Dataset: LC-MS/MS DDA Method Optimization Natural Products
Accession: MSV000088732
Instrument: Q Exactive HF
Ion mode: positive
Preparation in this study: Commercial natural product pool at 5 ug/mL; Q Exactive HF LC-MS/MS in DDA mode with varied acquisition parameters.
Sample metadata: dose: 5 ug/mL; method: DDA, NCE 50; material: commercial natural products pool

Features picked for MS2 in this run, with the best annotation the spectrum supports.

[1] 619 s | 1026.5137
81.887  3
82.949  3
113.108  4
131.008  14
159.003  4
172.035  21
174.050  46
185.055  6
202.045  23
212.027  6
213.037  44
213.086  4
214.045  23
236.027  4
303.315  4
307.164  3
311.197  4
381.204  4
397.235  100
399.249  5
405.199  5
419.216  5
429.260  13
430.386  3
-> Unassigned.

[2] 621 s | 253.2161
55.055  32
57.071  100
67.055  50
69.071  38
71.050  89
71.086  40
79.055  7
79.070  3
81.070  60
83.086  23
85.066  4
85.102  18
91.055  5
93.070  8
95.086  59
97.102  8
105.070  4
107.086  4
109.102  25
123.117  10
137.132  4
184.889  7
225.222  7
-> Ion formula C16H29O2+; adduct and structure open. Likely class: Fatty Acyls. (p = 1.00).
Peak assignments: 55.055 C4H7+ (loss of C12H22O2); 57.071 C4H9+ (loss of C12H20O2); 67.055 C5H7+ (loss of C11H22O2); 69.071 C5H9+ (loss of C11H20O2); 71.050 C4H7O+ (loss of C12H22O); 71.086 C5H11+ (loss of C11H18O2); 79.055 C6H7+ (loss of C10H22O2); 81.070 C6H9+ (loss of C10H20O2); 83.086 C6H11+ (loss of C10H18O2); 85.102 C6H13+ (loss of C10H16O2); 91.055 C7H7+ (loss of C9H22O2); 93.070 C7H9+ (loss of C9H20O2); 95.086 C7H11+ (loss of C9H18O2); 97.102 C7H13+ (loss of C9H16O2); 105.070 C8H9+ (loss of C8H20O2); 107.086 C8H11+ (loss of C8H18O2); 109.102 C8H13+ (loss of C8H16O2); 123.117 C9H15+ (loss of C7H14O2); 137.132 C10H17+ (loss of C6H12O2); 225.222 C15H29O+ (loss of CO)

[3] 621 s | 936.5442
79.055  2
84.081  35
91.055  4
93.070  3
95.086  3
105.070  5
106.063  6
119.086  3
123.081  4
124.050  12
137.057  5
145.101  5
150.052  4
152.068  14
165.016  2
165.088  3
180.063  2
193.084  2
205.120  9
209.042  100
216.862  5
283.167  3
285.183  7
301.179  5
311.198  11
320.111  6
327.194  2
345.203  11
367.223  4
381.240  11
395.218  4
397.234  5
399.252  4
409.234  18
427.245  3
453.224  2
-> Level 3: C51H79NO13 | [M+Na]+ | Rapamycin or isomer | COC1CC2CCC(C)C(O)(O2)C(=O)C(=O)N2CCCCC2C(=O)OC(C(C)CC2CCC(O)C(OC)C2)CC(=O)C(C)C=C(C)C(O)C(OC)C(=O)C(C)CC(C)C=CC=CC=C1C Ambiguous: COC1CC2CCC(C)C(O)(O2)C(=O)C(=O)N2CCCCC2C(=O)OC(C(C)CC2CCC(O)C(OC)C2)CC(=O)C(C)=CC(C)C(O)C(OC)C(=O)C(C)CC(C)C=CC=CC=C1C fits too. (Phenylpropanoids and polyketides > Macrolide lactams).
Peak assignments: 84.081 C5H10N+; 105.070 C8H9+; 145.101 C11H13+; 152.068 C6H11NNaO2+; 205.120 C11H18NaO2+; 209.042 C8H10NaO5+; 285.183 C17H26NaO2+; 381.240 C23H34NaO3+

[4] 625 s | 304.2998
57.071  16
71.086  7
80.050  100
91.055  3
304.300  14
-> Ion formula C21H38N+; adduct and structure open. Likely class: Pyridines and derivatives. (p = 1.00).
Peak assignments: 57.071 C4H9+; 71.086 C5H11+; 80.050 C5H6N+; 304.300 precursor

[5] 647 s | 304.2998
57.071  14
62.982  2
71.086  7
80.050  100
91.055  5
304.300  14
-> Ion formula C21H38N+; adduct and structure open. (p = 1.00).
Peak assignments: 57.071 C4H9+; 71.086 C5H11+; 80.050 C5H6N+; 91.055 C7H7+; 304.300 precursor

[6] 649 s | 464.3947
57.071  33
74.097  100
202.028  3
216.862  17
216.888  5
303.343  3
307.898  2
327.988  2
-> Ion formula C25H54NO6+; adduct and structure open. This ion alone may not settle the call. (p = 0.90).
Peak assignments: 57.071 C4H9+; 74.097 C4H12N+

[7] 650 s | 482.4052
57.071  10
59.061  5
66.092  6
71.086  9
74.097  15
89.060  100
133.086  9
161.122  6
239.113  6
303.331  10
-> Ion C25H56NO7+, likely [M+NH4]+ of C25H52O7; structure open. Likely class: Organooxygen compounds. (p = 0.93).
Candidates for C25H52O7 [M+NH4]+, with the chance of each: 0.51 CCCCCCCCCCCCCOCCOCCOCCOCCOCCOCCO; 0.04 CC(C)CCCCCCCCCCOCCOCCOCCOCCOCCOCCO; 0.45 something else
Peak assignments: 57.071 C4H9+; 71.086 C5H11+; 239.113 C9H19O7+

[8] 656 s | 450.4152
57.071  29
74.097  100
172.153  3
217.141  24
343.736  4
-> No confident match or formula.

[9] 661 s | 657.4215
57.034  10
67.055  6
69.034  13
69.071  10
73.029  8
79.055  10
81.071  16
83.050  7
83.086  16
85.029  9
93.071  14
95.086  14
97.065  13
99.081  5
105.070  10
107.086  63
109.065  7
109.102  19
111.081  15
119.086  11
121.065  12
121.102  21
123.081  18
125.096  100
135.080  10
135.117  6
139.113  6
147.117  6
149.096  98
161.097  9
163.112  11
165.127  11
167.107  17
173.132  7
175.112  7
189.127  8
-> Ion formula C35H61O11+; adduct and structure open. This ion alone may not settle the call. (p = 0.94).
Peak assignments: 57.034 C3H5O+; 67.055 C5H7+; 69.034 C4H5O+; 69.071 C5H9+; 73.029 C3H5O2+; 79.055 C6H7+; 81.071 C6H9+; 83.050 C5H7O+; 83.086 C6H11+; 85.029 C4H5O2+; 93.071 C7H9+; 95.086 C7H11+; 97.065 C6H9O+; 99.081 C6H11O+; 105.070 C8H9+; 107.086 C8H11+; 109.065 C7H9O+; 109.102 C8H13+; 111.081 C7H11O+; 119.086 C9H11+; 121.065 C8H9O+; 121.102 C9H13+; 123.081 C8H11O+; 125.096 C8H13O+; 135.080 C9H11O+; 135.117 C10H15+; 139.113 C9H15O+; 147.117 C11H15+; 149.096 C10H13O+; 161.097 C11H13O+; 163.112 C11H15O+; 165.127 C11H17O+; 167.107 C10H15O2+; 173.132 C13H17+; 175.112 C12H15O+; 189.127 C13H17O+

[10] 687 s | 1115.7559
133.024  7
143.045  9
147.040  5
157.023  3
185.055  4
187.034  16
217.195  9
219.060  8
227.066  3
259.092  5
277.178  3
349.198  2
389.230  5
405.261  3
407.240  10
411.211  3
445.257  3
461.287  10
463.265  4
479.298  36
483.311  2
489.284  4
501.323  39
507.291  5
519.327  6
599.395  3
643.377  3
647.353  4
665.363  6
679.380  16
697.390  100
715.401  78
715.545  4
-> Unknown.

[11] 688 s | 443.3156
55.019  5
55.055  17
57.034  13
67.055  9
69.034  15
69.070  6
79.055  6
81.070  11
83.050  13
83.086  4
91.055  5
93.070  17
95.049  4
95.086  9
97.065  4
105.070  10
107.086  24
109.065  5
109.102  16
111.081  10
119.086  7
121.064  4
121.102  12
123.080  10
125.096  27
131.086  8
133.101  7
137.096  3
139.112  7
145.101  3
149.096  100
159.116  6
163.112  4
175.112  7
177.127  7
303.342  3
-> Ion formula C28H43O4+; adduct and structure open. (p = 0.92).
Peak assignments: 55.019 C3H3O+; 55.055 C4H7+; 57.034 C3H5O+; 67.055 C5H7+; 69.034 C4H5O+; 69.070 C5H9+; 79.055 C6H7+; 81.070 C6H9+; 83.050 C5H7O+; 91.055 C7H7+; 93.070 C7H9+; 95.086 C7H11+; 97.065 C6H9O+; 105.070 C8H9+; 107.086 C8H11+; 109.065 C7H9O+; 109.102 C8H13+; 111.081 C7H11O+; 119.086 C9H11+; 121.102 C9H13+; 123.080 C8H11O+; 125.096 C8H13O+; 131.086 C10H11+; 133.101 C10H13+; 139.112 C9H15O+; 149.096 C10H13O+; 175.112 C12H15O+; 177.127 C12H17O+

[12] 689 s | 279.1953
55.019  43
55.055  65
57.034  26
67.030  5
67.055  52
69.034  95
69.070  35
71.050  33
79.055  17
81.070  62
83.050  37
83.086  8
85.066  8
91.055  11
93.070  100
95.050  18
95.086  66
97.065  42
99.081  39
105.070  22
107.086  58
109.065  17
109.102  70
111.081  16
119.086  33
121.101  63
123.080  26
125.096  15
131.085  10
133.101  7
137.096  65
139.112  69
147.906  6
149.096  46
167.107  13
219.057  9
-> Ion formula C17H27O3+; adduct and structure open. (p = 0.99).
Candidates for C17H28O4 [M+H-H2O]+, with the chance of each: 0.10 10-Deoxymethynolide, CCC1OC(=O)C(C)C(O)C(C)CC(C)C(=O)C=CC1C; 0.90 something else
Peak assignments: 55.019 C3H3O+; 55.055 C4H7+; 57.034 C3H5O+; 67.055 C5H7+; 69.034 C4H5O+; 69.070 C5H9+; 71.050 C4H7O+; 79.055 C6H7+; 81.070 C6H9+ (loss of C11H18O3); 83.050 C5H7O+ (loss of C12H20O2); 83.086 C6H11+ (loss of C11H16O3); 85.066 C5H9O+ (loss of C12H18O2); 91.055 C7H7+ (loss of C10H20O3); 93.070 C7H9+ (loss of C10H18O3); 95.050 C6H7O+ (loss of C11H20O2); 95.086 C7H11+ (loss of C10H16O3); 97.065 C6H9O+ (loss of C11H18O2); 99.081 C6H11O+ (loss of C11H16O2); 105.070 C8H9+ (loss of C9H18O3); 107.086 C8H11+ (loss of C9H16O3); 109.065 C7H9O+ (loss of C10H18O2); 109.102 C8H13+ (loss of C9H14O3); 111.081 C7H11O+ (loss of C10H16O2); 119.086 C9H11+ (loss of C8H16O3); 121.101 C9H13+ (loss of C8H14O3); 123.080 C8H11O+ (loss of C9H16O2); 125.096 C8H13O+ (loss of C9H14O2); 131.085 C10H11+ (loss of C7H16O3); 133.101 C10H13+ (loss of C7H14O3); 137.096 C9H13O+ (loss of C8H14O2); 139.112 C9H15O+ (loss of C8H12O2); 149.096 C10H13O+ (loss of C7H14O2); 167.107 C10H15O2+ (loss of C7H12O)

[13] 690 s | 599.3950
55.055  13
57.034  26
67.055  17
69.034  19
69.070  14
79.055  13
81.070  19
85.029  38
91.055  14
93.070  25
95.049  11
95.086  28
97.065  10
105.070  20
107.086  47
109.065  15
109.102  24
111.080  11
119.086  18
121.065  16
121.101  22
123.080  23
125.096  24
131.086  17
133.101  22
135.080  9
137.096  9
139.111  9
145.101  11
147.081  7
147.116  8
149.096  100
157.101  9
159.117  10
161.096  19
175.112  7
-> Ion formula C36H55O7+; adduct and structure open. (p = 0.98).
Peak assignments: 55.055 C4H7+; 57.034 C3H5O+; 67.055 C5H7+; 69.034 C4H5O+; 69.070 C5H9+; 79.055 C6H7+; 81.070 C6H9+; 85.029 C4H5O2+; 91.055 C7H7+; 93.070 C7H9+; 95.049 C6H7O+; 95.086 C7H11+; 97.065 C6H9O+; 105.070 C8H9+; 107.086 C8H11+; 109.065 C7H9O+; 109.102 C8H13+; 111.080 C7H11O+; 119.086 C9H11+; 121.065 C8H9O+; 121.101 C9H13+; 123.080 C8H11O+; 125.096 C8H13O+; 131.086 C10H11+; 133.101 C10H13+; 135.080 C9H11O+; 137.096 C9H13O+; 139.111 C9H15O+; 145.101 C11H13+; 147.081 C10H11O+; 147.116 C11H15+; 149.096 C10H13O+; 157.101 C12H13+; 159.117 C12H15+; 161.096 C11H13O+; 175.112 C12H15O+

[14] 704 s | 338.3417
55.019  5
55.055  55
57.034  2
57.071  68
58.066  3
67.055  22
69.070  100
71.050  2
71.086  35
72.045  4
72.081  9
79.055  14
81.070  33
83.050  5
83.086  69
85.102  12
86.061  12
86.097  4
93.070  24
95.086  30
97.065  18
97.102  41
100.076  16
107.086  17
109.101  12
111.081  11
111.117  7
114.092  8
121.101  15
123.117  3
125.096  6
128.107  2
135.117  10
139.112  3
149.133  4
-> FA 22:1 amide, C22H43NO, [M+H]+ (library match). Belongs to fatty acid amide.
Peak assignments: 55.055 C4H7+; 57.034 C3H5O+; 57.071 C4H9+; 67.055 C5H7+; 69.070 C5H9+; 71.086 C5H11+; 81.070 C6H9+; 83.086 C6H11+; 85.102 C6H13+; 86.061 C4H8NO+; 93.070 C7H9+; 95.086 C7H11+; 97.065 C6H9O+; 97.102 C7H13+; 100.076 C5H10NO+; 107.086 C8H11+; 109.101 C8H13+; 111.081 C7H11O+; 111.117 C8H15+; 114.092 C6H12NO+; 121.101 C9H13+; 123.117 C9H15+; 125.096 C8H13O+; 128.107 C7H14NO+; 135.117 C10H15+; 139.112 C9H15O+ (loss of C13H29N); 149.133 C11H17+ (loss of C11H27NO)

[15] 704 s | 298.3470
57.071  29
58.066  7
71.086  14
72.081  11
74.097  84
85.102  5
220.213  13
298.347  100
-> Ion formula C20H44N+; adduct and structure open. Likely class: Organonitrogen compounds. (p = 1.00).
Peak assignments: 57.071 C4H9+; 58.066 C3H8N+; 71.086 C5H11+; 72.081 C4H10N+; 74.097 C4H12N+; 85.102 C6H13+; 298.347 precursor

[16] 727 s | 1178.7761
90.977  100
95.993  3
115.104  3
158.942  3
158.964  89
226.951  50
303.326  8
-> Unknown.

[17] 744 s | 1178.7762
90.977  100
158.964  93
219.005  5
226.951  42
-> Unassigned.

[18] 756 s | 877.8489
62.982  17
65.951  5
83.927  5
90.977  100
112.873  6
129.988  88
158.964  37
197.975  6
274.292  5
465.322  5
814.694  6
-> Unassigned.
